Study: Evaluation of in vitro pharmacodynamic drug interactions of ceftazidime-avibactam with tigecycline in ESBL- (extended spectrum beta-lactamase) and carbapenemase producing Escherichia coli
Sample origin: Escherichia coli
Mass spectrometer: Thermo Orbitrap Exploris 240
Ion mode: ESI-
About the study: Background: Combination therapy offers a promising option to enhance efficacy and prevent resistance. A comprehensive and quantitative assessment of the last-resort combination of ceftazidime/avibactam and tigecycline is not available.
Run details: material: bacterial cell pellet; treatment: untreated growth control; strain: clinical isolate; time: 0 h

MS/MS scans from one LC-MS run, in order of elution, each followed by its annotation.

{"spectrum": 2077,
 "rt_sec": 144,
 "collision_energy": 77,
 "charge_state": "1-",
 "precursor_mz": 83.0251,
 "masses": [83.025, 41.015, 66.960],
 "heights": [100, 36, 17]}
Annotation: Ion formula C3H3N2O-; adduct and structure open. (p = 1.00)

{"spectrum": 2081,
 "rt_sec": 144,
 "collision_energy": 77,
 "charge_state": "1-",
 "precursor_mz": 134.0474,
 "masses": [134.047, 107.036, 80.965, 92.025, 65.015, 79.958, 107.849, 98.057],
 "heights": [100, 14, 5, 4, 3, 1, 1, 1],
 "annotation": ["C5H4N5- (precursor)", "C4H3N4- loss of HCN", "", "C4H2N3- loss of CH2N2", "C3HN2- loss of C2H3N3", "", "", ""]}
Annotation: C5H5N5, seen as [M-H]-; assigned to Adenine, Nc1nc[nH]c2ncnc1-2. (p = 0.91).
Chance of each structure for C5H5N5 [M-H]-: Adenine, Nc1nc[nH]c2ncnc1-2 (0.91) | something else (0.09)

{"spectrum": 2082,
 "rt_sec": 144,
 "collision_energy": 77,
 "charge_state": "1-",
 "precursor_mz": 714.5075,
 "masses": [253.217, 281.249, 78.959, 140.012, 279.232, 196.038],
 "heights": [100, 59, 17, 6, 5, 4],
 "annotation": ["C16H29O2-", "C18H33O2-", "O3P-", "C2H7NO4P-", "", ""]}
Annotation: Head-group and chain ions give phosphatidylethanolamine: PE 16:1_18:1, C39H74NO8P, [M-H]-.

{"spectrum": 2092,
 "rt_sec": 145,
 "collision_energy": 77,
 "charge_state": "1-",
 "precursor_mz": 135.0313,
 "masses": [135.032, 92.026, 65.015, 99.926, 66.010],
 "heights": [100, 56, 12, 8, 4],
 "annotation": ["C5H3N4O- (precursor)", "C4H2N3- loss of HNCO", "C3HN2- loss of C2H2N2O", "", ""]}
Annotation: Ion formula C5H3N4O-; adduct and structure open. (p = 1.00)

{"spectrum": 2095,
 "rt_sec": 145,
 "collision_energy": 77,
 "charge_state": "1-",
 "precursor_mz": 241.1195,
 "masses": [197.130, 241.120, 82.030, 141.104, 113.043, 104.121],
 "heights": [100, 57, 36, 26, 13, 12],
 "annotation": ["C10H17N2O2- loss of CO2", "C11H17N2O4- (precursor)", "C4H4NO- loss of C7H13NO3", "C7H13N2O- loss of C4H4O3", "", ""]}
Annotation: Likely formula C11H18N2O4 ([M-H]-, ion C11H17N2O4-). (p = 0.91).
Chance of each structure for C11H18N2O4 [M-H]-: Pyroglutamylleucine, CC(C)CC(NC(=O)C1CCC(=O)N1)C(=O)O (0.43) | PyroglutamylIsoleucine, CCC(C)C(NC(=O)C1CCC(=O)N1)C(=O)O (0.16) | 2-[(5-oxopyrrolidine-2-carbonyl)amino]hexanoic acid, CCCCC(NC(=O)C1CCC(=O)N1)C(=O)O (0.08) | something else (0.33)

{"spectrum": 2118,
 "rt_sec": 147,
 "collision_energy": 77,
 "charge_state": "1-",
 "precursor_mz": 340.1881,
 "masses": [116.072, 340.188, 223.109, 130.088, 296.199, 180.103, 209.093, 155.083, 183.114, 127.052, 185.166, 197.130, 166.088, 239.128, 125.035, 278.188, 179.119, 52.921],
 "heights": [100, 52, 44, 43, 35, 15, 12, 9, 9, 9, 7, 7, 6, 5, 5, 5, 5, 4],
 "annotation": ["C5H10NO2-", "C16H26N3O5- (precursor)", "C11H15N2O3- loss of C5H11NO2", "C6H12NO2-", "C15H26N3O3- loss of CO2", "C10H14NO2- loss of C6H12N2O3", "C10H13N2O3- loss of C6H13NO2", "C7H11N2O2- loss of C9H15NO3", "C9H15N2O2- loss of C7H11NO3", "C5H7N2O2-", "C10H21N2O- loss of C6H5NO4", "C10H17N2O2- loss of C6H9NO3", "C9H12NO2- loss of C7H14N2O3", "", "", "C15H24N3O2- loss of CH2O3", "C10H15N2O- loss of C6H11NO4", ""]}
Annotation: Ion formula C16H26N3O5-; adduct and structure open. (p = 0.99)

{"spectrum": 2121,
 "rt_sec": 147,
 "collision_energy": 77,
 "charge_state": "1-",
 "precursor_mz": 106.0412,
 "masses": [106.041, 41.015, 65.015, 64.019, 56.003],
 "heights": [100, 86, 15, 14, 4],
 "annotation": ["C5H4N3- (precursor)", "", "C3HN2- loss of C2H3N", "C4H2N- loss of CH2N2", ""]}
Annotation: Ion formula C5H4N3-; adduct and structure open. Possibly formed in the source. (p = 1.00)

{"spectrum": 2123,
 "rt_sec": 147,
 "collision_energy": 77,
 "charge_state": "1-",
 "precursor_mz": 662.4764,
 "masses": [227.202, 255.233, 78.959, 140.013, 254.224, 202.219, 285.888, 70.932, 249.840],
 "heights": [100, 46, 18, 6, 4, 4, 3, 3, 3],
 "annotation": ["C14H27O2-", "C16H31O2-", "O3P-", "C2H7NO4P-", "", "", "", "", ""]}
Annotation: Fragments are those of a phosphatidylethanolamine. Mass fits PE 14:0_16:0, C35H70NO8P, as [M-H]-.
